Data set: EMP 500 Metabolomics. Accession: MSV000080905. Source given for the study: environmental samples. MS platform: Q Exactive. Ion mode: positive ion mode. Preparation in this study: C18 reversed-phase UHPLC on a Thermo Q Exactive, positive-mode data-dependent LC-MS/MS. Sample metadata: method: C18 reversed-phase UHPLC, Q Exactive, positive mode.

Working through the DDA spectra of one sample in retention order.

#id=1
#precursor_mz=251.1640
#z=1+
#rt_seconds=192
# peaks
251.164 : 0.235 = precursor;
233.154 : 0.119 = C15H21O2+;
215.143 : 0.036;
205.159 : 0.144 = C14H21O+;
173.133 : 0.045 = C13H17+;
145.101 : 0.032;
135.081 : 0.041 = C9H11O+;
131.086 : 0.038;
123.080 : 0.033;
121.065 : 0.070 = C8H9O+;
119.086 : 0.048 = C9H11+;
110.068 : 0.038;
109.065 : 1.000 = C7H9O+;
107.086 : 0.042 = C8H11+;
105.070 : 0.038;
95.086 : 0.057 = C7H11+;
93.070 : 0.047 = C7H9+;
81.070 : 0.039
//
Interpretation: Composition C15H23O3+; not identified further. Confidence 1.00.

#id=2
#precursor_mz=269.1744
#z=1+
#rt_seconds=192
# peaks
251.164 : 0.544 = C15H23O3+;
233.154 : 0.497 = C15H21O2+;
223.170 : 0.125 = C14H23O2+;
215.143 : 0.136 = C15H19O+;
205.159 : 0.530 = C14H21O+;
197.133 : 0.084 = C15H17+;
187.148 : 0.093 = C14H19+;
181.159 : 0.195 = C12H21O+;
173.133 : 0.090 = C13H17+;
135.080 : 0.096 = C9H11O+;
121.065 : 0.189 = C8H9O+;
119.086 : 0.124 = C9H11+;
109.065 : 1.000 = C7H9O+;
107.086 : 0.126 = C8H11+;
105.070 : 0.097 = C8H9+;
95.086 : 0.153 = C7H11+;
93.070 : 0.094 = C7H9+;
81.070 : 0.138 = C6H9+
//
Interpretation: Composition C15H25O4+; not identified further. Confidence 1.00.

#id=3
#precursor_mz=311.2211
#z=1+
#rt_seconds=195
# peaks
293.210 : 0.189;
275.201 : 0.221 = C18H27O2+;
219.174 : 0.253 = C15H23O+;
201.164 : 0.243 = C15H21+;
177.164 : 0.159 = C13H21+;
163.112 : 0.372 = C11H15O+;
159.117 : 0.216 = C12H15+;
151.076 : 0.180 = C9H11O2+;
135.117 : 0.224 = C10H15+;
121.101 : 0.754 = C9H13+;
109.101 : 0.558 = C8H13+;
107.086 : 1.000 = C8H11+;
95.086 : 0.388 = C7H11+;
93.070 : 0.192 = C7H9+;
89.060 : 0.179;
81.070 : 0.470 = C6H9+;
73.029 : 0.213 = C3H5O2+;
67.055 : 0.165 = C5H7+
//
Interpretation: Composition C18H31O4+; not identified further. Confidence 1.00.

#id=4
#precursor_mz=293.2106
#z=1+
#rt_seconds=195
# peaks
293.211 : 0.123 = precursor;
276.204 : 0.094;
275.200 : 1.000 = C18H27O2+;
257.190 : 0.045 = C18H25O+;
247.206 : 0.166 = C17H27O+;
177.127 : 0.044 = C12H17O+;
163.112 : 0.121 = C11H15O+;
151.112 : 0.080 = C10H15O+;
149.096 : 0.065 = C10H13O+;
147.117 : 0.056 = C11H15+;
137.096 : 0.042 = C9H13O+;
135.117 : 0.083 = C10H15+;
133.101 : 0.044 = C10H13+;
121.101 : 0.053 = C9H13+;
109.101 : 0.070 = C8H13+;
107.086 : 0.142 = C8H11+;
95.086 : 0.041 = C7H11+;
79.054 : 0.052 = C6H7+
//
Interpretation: Composition C18H29O3+; not identified further. Confidence 1.00.

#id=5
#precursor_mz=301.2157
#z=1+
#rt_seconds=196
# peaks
301.215 : 1.000 = precursor;
283.205 : 0.331 = C20H27O+;
239.180 : 0.244 = C18H23+;
199.148 : 0.163 = C15H19+;
199.112 : 0.166 = C14H15O+;
187.112 : 0.580 = C13H15O+;
185.132 : 0.170 = C14H17+;
169.101 : 0.273 = C13H13+;
155.086 : 0.236 = C12H11+;
145.101 : 0.205 = C11H13+;
143.086 : 0.283 = C11H11+;
141.128 : 0.385 = C9H17O+;
131.086 : 0.236 = C10H11+;
129.070 : 0.237 = C10H9+;
117.070 : 0.250 = C9H9+;
99.080 : 0.315 = C6H11O+;
89.060 : 0.235;
71.086 : 0.364 = C5H11+
//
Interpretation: Composition C20H29O2+; not identified further. Confidence 0.99.

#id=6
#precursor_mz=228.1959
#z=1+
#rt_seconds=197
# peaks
194.088 : 0.263;
193.159 : 0.247 = C13H21O+;
185.083 : 0.130;
175.148 : 0.627 = C13H19+;
163.941 : 0.112;
137.096 : 0.110;
133.101 : 0.219 = C10H13+;
119.086 : 0.116 = C9H11+;
111.080 : 0.122 = C7H11O+;
109.101 : 0.560 = C8H13+;
97.101 : 0.310 = C7H13+;
95.086 : 1.000 = C7H11+;
84.960 : 0.106;
83.086 : 0.365 = C6H11+;
81.070 : 0.415 = C6H9+;
69.070 : 0.233 = C5H9+;
67.055 : 0.278 = C5H7+;
55.055 : 0.166 = C4H7+
//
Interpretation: Composition C13H26NO2+; not identified further. Confidence 1.00.

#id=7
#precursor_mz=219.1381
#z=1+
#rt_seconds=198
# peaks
219.139 : 1.000 = precursor;
201.127 : 0.678 = C14H17O+;
183.117 : 0.416 = C14H15+;
173.133 : 0.315 = C13H17+;
172.953 : 0.339;
159.117 : 0.517 = C12H15+;
157.101 : 0.398 = C12H13+;
145.102 : 0.153 = C11H13+;
141.070 : 0.277 = C11H9+;
135.081 : 0.381 = C9H11O+;
131.086 : 0.530 = C10H11+;
119.086 : 0.153 = C9H11+;
117.070 : 0.461 = C9H9+;
105.071 : 0.239 = C8H9+;
93.070 : 0.333 = C7H9+;
91.054 : 0.544 = C7H7+;
87.044 : 0.681 = C4H7O2+;
79.055 : 0.141 = C6H7+
//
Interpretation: Composition C14H19O2+; not identified further. Confidence 1.00.

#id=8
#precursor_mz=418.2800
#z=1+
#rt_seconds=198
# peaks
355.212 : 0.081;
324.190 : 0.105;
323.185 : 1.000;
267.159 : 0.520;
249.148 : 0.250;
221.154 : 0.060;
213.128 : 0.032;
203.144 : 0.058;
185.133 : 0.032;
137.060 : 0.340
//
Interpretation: Not annotated.

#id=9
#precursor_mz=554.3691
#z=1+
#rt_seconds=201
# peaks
554.369 : 1.000 = precursor;
537.361 : 0.028;
536.358 : 0.200 = C30H50NO7+;
454.280 : 0.079 = C24H40NO7+;
386.255 : 0.024 = C20H36NO6+;
344.207 : 0.097 = C17H30NO6+;
304.175 : 0.044 = C14H26NO6+;
290.159 : 0.103 = C13H24NO6+;
236.149 : 0.138 = C10H22NO5+;
234.134 : 0.052 = C10H20NO5+;
160.097 : 0.072 = C7H14NO3+;
144.102 : 0.089 = C7H14NO2+;
116.107 : 0.058 = C6H14NO+;
100.112 : 0.112 = C6H14N+;
91.054 : 0.027 = C7H7+;
60.081 : 0.038 = C3H10N+;
59.073 : 0.108;
58.066 : 0.162 = C3H8N+
//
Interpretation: Ion formula probably C30H52NO8+. Confidence 0.79.

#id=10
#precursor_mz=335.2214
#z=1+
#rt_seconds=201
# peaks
219.138 : 0.399 = C14H19O2+;
215.143 : 0.376 = C15H19O+;
187.112 : 0.438 = C13H15O+;
169.101 : 0.509 = C13H13+;
159.117 : 0.351 = C12H15+;
149.096 : 0.627 = C10H13O+;
143.086 : 0.395 = C11H11+;
141.070 : 0.307 = C11H9+;
133.101 : 0.305 = C10H13+;
131.086 : 0.537 = C10H11+;
121.101 : 0.340 = C9H13+;
113.096 : 0.742 = C7H13O+;
107.086 : 1.000 = C8H11+;
105.070 : 0.505 = C8H9+;
93.070 : 0.301 = C7H9+;
91.054 : 0.357 = C7H7+;
85.101 : 0.979 = C6H13+;
67.055 : 0.386 = C5H7+
//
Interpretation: Composition C20H31O4+; not identified further. Confidence 1.00.

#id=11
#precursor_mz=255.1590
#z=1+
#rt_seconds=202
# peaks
255.159 : 0.100 = precursor;
196.142 : 0.056;
195.138 : 1.000 = C12H19O2+;
193.159 : 0.037;
191.143 : 0.041 = C13H19O+;
181.159 : 0.042 = C12H21O+;
167.143 : 0.086 = C11H19O+;
153.091 : 0.030;
151.148 : 0.123 = C11H19+;
149.133 : 0.120 = C11H17+;
139.075 : 0.137 = C8H11O2+;
137.096 : 0.068 = C9H13O+;
135.080 : 0.041 = C9H11O+;
125.096 : 0.048 = C8H13O+;
111.080 : 0.034;
109.101 : 0.177 = C8H13+;
95.086 : 0.056 = C7H11+;
57.070 : 0.097 = C4H9+
//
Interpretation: Composition C14H23O4+; not identified further. Confidence 0.99.

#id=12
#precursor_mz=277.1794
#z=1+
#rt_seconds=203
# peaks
277.180 : 1.000 = precursor;
249.185 : 0.117 = C16H25O2+;
179.143 : 0.179 = C12H19O+;
165.091 : 0.678 = C10H13O2+;
151.076 : 0.210 = C9H11O2+;
149.096 : 0.124 = C10H13O+;
137.096 : 0.110 = C9H13O+;
135.080 : 0.126 = C9H11O+;
123.081 : 0.208 = C8H11O+;
123.044 : 0.440 = C7H7O2+;
119.086 : 0.120 = C9H11+;
107.086 : 0.126 = C8H11+;
95.086 : 0.137 = C7H11+;
93.070 : 0.172 = C7H9+;
81.070 : 0.208 = C6H9+;
79.054 : 0.108 = C6H7+;
69.034 : 0.133 = C4H5O+;
57.034 : 0.136 = C3H5O+
//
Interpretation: Composition C17H25O3+; not identified further. Confidence 1.00.

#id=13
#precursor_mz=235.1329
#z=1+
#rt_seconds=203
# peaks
189.127 : 0.122 = C13H17O+;
171.117 : 0.083 = C13H15+;
161.133 : 0.140 = C12H17+;
147.081 : 0.100 = C10H11O+;
137.060 : 0.061 = C8H9O2+;
133.101 : 0.057 = C10H13+;
123.044 : 1.000 = C7H7O2+;
119.086 : 0.084 = C9H11+;
109.102 : 0.049 = C8H13+;
107.086 : 0.092 = C8H11+;
105.070 : 0.061 = C8H9+;
97.028 : 0.060 = C5H5O2+;
95.086 : 0.049 = C7H11+;
95.049 : 0.052 = C6H7O+;
93.070 : 0.063 = C7H9+;
81.070 : 0.049 = C6H9+;
79.054 : 0.054 = C6H7+;
67.055 : 0.071 = C5H7+
//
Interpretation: Composition C14H19O3+; not identified further. Confidence 1.00.

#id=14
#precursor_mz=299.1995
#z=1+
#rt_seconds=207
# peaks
299.201 : 1.000 = precursor;
281.190 : 0.216 = C20H25O+;
280.199 : 0.400;
239.180 : 0.264 = C18H23+;
183.117 : 0.268 = C14H15+;
169.101 : 0.513 = C13H13+;
155.086 : 0.241 = C12H11+;
143.086 : 0.179 = C11H11+;
138.100 : 0.172;
137.096 : 0.227 = C9H13O+;
129.070 : 0.320 = C10H9+;
117.070 : 0.164 = C9H9+;
95.086 : 0.186 = C7H11+;
93.070 : 0.170 = C7H9+;
91.054 : 0.175 = C7H7+;
89.060 : 0.313;
87.044 : 0.294 = C4H7O2+;
81.070 : 0.166 = C6H9+
//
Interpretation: Composition C20H27O2+; not identified further. Confidence 0.99.

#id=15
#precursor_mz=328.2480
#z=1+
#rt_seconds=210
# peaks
266.183 : 0.071;
265.180 : 1.000 = C16H25O3+;
248.173 : 0.040;
247.169 : 0.486 = C16H23O2+;
237.185 : 0.076 = C15H25O2+;
229.159 : 0.033;
219.175 : 0.139 = C15H23O+;
181.159 : 0.113 = C12H21O+;
149.096 : 0.034;
135.081 : 0.076 = C9H11O+;
123.081 : 0.387 = C8H11O+;
119.085 : 0.042 = C9H11+;
109.101 : 0.035;
107.086 : 0.041 = C8H11+;
95.086 : 0.054 = C7H11+;
89.060 : 0.083;
81.070 : 0.052 = C6H9+;
57.034 : 0.035
//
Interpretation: Likely formula C18H30O4 ([M+NH4]+, ion C18H34NO4+). Confidence 0.98.

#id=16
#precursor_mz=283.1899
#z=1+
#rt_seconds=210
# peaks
266.183 : 0.081;
265.180 : 1.000 = C16H25O3+;
247.169 : 0.531 = C16H23O2+;
237.185 : 0.114 = C15H25O2+;
219.175 : 0.322 = C15H23O+;
181.159 : 0.212 = C12H21O+;
135.080 : 0.153 = C9H11O+;
133.101 : 0.078 = C10H13+;
123.080 : 0.877 = C8H11O+;
119.086 : 0.092 = C9H11+;
109.101 : 0.093 = C8H13+;
107.086 : 0.129 = C8H11+;
97.065 : 0.082 = C6H9O+;
95.086 : 0.152 = C7H11+;
93.070 : 0.072 = C7H9+;
89.060 : 0.082;
81.070 : 0.119 = C6H9+;
57.034 : 0.113 = C3H5O+
//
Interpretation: Composition C16H27O4+; not identified further. Confidence 0.99.

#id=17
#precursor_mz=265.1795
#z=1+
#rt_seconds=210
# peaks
265.180 : 0.483 = precursor;
247.169 : 0.193 = C16H23O2+;
219.175 : 0.081 = C15H23O+;
149.096 : 0.042 = C10H13O+;
145.101 : 0.030;
137.096 : 0.037;
135.081 : 0.071 = C9H11O+;
131.086 : 0.030;
124.084 : 0.037;
123.081 : 1.000 = C8H11O+;
119.086 : 0.042 = C9H11+;
107.086 : 0.050 = C8H11+;
95.086 : 0.054 = C7H11+;
93.070 : 0.041 = C7H9+;
81.070 : 0.041 = C6H9+;
57.034 : 0.036
//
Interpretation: Composition C16H25O3+; not identified further. Confidence 1.00. Possibly an in-source product of 15.

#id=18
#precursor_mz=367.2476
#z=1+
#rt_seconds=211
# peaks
367.247 : 1.000 = precursor;
293.212 : 0.310 = C18H29O3+;
275.201 : 0.325 = C18H27O2+;
169.124 : 0.102;
167.070 : 0.118 = C9H11O3+;
151.113 : 0.112 = C10H15O+;
137.060 : 0.103 = C8H9O2+;
133.102 : 0.267 = C10H13+;
131.086 : 0.204 = C10H11+;
119.086 : 0.188 = C9H11+;
117.070 : 0.109 = C9H9+;
109.102 : 0.229 = C8H13+;
107.086 : 0.180 = C8H11+;
95.086 : 0.110 = C7H11+;
91.055 : 0.117 = C7H7+;
81.070 : 0.251 = C6H9+;
79.055 : 0.119 = C6H7+;
67.055 : 0.118 = C5H7+
//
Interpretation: Composition C21H35O5+; not identified further. Confidence 0.99.

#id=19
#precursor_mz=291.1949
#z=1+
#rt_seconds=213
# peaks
291.195 : 1.000 = precursor;
273.184 : 0.435 = C18H25O2+;
242.248 : 0.540;
221.117 : 0.295 = C13H17O3+;
163.112 : 0.291 = C11H15O+;
161.096 : 0.267 = C11H13O+;
149.096 : 0.657 = C10H13O+;
147.080 : 0.382 = C10H11O+;
119.085 : 0.327 = C9H11+;
109.065 : 0.275 = C7H9O+;
107.086 : 0.316 = C8H11+;
107.049 : 0.334 = C7H7O+;
95.086 : 0.352 = C7H11+;
93.070 : 0.271 = C7H9+;
83.086 : 0.316 = C6H11+;
81.070 : 0.731 = C6H9+;
79.055 : 0.335 = C6H7+;
67.055 : 0.264 = C5H7+
//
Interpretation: Composition C18H27O3+; not identified further. Confidence 1.00.

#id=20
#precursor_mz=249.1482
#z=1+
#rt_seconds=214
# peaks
249.148 : 0.049 = precursor;
213.127 : 0.039;
203.143 : 0.051 = C14H19O+;
185.133 : 0.059 = C14H17+;
175.148 : 0.041 = C13H19+;
161.096 : 0.031;
151.075 : 0.038;
138.063 : 0.043;
137.060 : 1.000 = C8H9O2+;
135.080 : 0.036;
125.060 : 0.042 = C7H9O2+;
119.086 : 0.032;
111.044 : 0.101 = C6H7O2+;
109.065 : 0.068 = C7H9O+;
107.086 : 0.135 = C8H11+;
95.086 : 0.033;
81.070 : 0.112 = C6H9+;
79.054 : 0.057 = C6H7+
//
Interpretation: Composition C15H21O3+; not identified further. Confidence 1.00.

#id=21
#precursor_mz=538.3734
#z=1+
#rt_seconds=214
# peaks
538.374 : 0.115 = precursor;
521.366 : 0.169;
520.363 : 1.000 = C30H50NO6+;
290.159 : 0.034;
236.149 : 0.210 = C10H22NO5+;
162.113 : 0.051 = C7H16NO3+;
144.102 : 0.084 = C7H14NO2+;
100.112 : 0.121 = C6H14N+;
60.081 : 0.031;
59.073 : 0.050;
58.066 : 0.118 = C3H8N+
//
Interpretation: Formula only (level 4): C30H51NO7, [M+H]+.

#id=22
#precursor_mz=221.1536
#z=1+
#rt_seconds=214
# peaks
221.154 : 0.159 = precursor;
203.143 : 0.218 = C14H19O+;
187.080 : 0.069;
185.133 : 0.056 = C14H17+;
175.148 : 0.191 = C13H19+;
161.133 : 0.061 = C12H17+;
161.096 : 0.171 = C11H13O+;
147.117 : 0.122 = C11H15+;
137.060 : 1.000 = C8H9O2+;
133.101 : 0.088 = C10H13+;
119.086 : 0.059 = C9H11+;
111.044 : 0.140 = C6H7O2+;
109.101 : 0.071 = C8H13+;
109.065 : 0.078 = C7H9O+;
95.086 : 0.089 = C7H11+;
91.054 : 0.061 = C7H7+;
90.977 : 0.071;
81.070 : 0.136 = C6H9+
//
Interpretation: Composition C14H21O2+; not identified further. Confidence 1.00.

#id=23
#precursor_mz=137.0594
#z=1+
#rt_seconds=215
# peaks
137.060 : 0.449 = precursor;
128.951 : 0.070;
109.076 : 0.060;
109.065 : 0.258 = C7H9O+;
97.076 : 0.044;
95.086 : 0.055;
95.061 : 0.038;
94.012 : 0.031;
91.054 : 0.068 = C7H7+;
82.073 : 0.052;
81.070 : 1.000 = C6H9+;
79.054 : 0.250 = C6H7+;
55.935 : 0.127;
55.018 : 0.437 = C3H3O+
//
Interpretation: Composition C8H9O2+; not identified further. Confidence 1.00.

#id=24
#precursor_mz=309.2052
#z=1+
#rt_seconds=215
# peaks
309.205 : 1.000 = precursor;
291.195 : 0.191 = C18H27O3+;
281.211 : 0.040 = C17H29O3+;
277.180 : 0.038 = C17H25O3+;
263.201 : 0.032 = C17H27O2+;
222.157 : 0.034;
221.154 : 0.388 = C14H21O2+;
179.107 : 0.046 = C11H15O2+;
151.075 : 0.049 = C9H11O2+;
149.096 : 0.034 = C10H13O+;
137.060 : 0.109 = C8H9O2+;
121.101 : 0.043 = C9H13+;
107.086 : 0.056 = C8H11+;
95.086 : 0.036 = C7H11+;
93.070 : 0.037 = C7H9+;
81.070 : 0.046 = C6H9+;
73.065 : 0.365 = C4H9O+;
57.034 : 0.044 = C3H5O+
//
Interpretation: Ion formula probably C18H29O4+. Confidence 0.90.

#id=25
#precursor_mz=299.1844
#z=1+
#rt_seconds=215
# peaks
283.174 : 0.072;
267.159 : 0.851 = C15H23O4+;
249.149 : 0.450 = C15H21O3+;
213.128 : 0.132 = C15H17O+;
203.143 : 0.133 = C14H19O+;
185.132 : 0.156 = C14H17+;
175.148 : 0.078 = C13H19+;
137.060 : 1.000 = C8H9O2+;
129.070 : 0.104 = C10H9+;
117.070 : 0.091 = C9H9+;
111.044 : 0.115 = C6H7O2+;
107.086 : 0.152 = C8H11+;
95.086 : 0.223 = C7H11+;
93.070 : 0.098 = C7H9+;
89.060 : 0.147 = C4H9O2+;
87.044 : 0.177 = C4H7O2+;
81.070 : 0.133 = C6H9+;
79.054 : 0.080 = C6H7+
//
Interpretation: Likely formula C16H26O5 ([M+H]+, ion C16H27O5+). Confidence 0.94.
Chance of each structure for C16H26O5 [M+H]+: 9-(2-methoxy-3,4-dimethyl-5-oxofuran-2-yl)nonanoic acid, COC1(CCCCCCCCC(=O)O)OC(=O)C(C)=C1C (in silico): 13% | something else: 87%

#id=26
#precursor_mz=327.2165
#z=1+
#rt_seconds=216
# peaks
309.206 : 0.058 = C18H29O4+;
295.190 : 0.071 = C17H27O4+;
277.180 : 0.119 = C17H25O3+;
249.185 : 0.076 = C16H25O2+;
203.128 : 0.100 = C10H19O4+;
165.090 : 0.033;
139.112 : 0.113 = C9H15O+;
133.086 : 0.057;
121.101 : 0.079 = C9H13+;
107.085 : 0.036;
95.086 : 0.040;
89.060 : 0.100;
81.070 : 0.051 = C6H9+;
73.065 : 1.000 = C4H9O+
//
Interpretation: Composition C18H31O5+; not identified further. Confidence 0.98.

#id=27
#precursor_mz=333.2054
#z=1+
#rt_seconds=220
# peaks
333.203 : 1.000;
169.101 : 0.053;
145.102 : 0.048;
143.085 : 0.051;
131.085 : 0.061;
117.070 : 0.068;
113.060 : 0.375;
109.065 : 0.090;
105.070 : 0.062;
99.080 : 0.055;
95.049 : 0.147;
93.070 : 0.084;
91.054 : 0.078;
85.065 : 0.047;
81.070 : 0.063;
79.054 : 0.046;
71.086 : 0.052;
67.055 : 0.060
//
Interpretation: No annotation.

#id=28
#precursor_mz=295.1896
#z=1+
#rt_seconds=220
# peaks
295.190 : 1.000 = precursor;
277.179 : 0.766 = C17H25O3+;
249.185 : 0.690 = C16H25O2+;
231.174 : 0.607 = C16H23O+;
221.190 : 0.551 = C15H25O+;
203.180 : 0.538 = C15H23+;
165.091 : 0.218 = C10H13O2+;
161.132 : 0.190 = C12H17+;
151.075 : 0.676 = C9H11O2+;
147.117 : 0.316 = C11H15+;
133.101 : 0.216 = C10H13+;
121.101 : 0.229 = C9H13+;
109.101 : 0.211 = C8H13+;
107.086 : 0.294 = C8H11+;
95.086 : 0.250 = C7H11+;
93.070 : 0.205 = C7H9+;
81.070 : 0.219 = C6H9+;
69.070 : 0.178 = C5H9+
//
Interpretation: Composition C17H27O4+; not identified further. Confidence 1.00.

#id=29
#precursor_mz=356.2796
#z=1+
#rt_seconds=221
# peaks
294.214 : 0.098;
293.211 : 1.000 = C18H29O3+;
279.196 : 0.059 = C17H27O3+;
262.188 : 0.041;
261.185 : 0.490 = C17H25O2+;
233.190 : 0.081;
137.096 : 0.128 = C9H13O+;
135.080 : 0.034;
107.086 : 0.037;
95.086 : 0.032;
71.049 : 0.034
//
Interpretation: Likely formula C20H34O4 ([M+NH4]+, ion C20H38NO4+). Confidence 0.95.
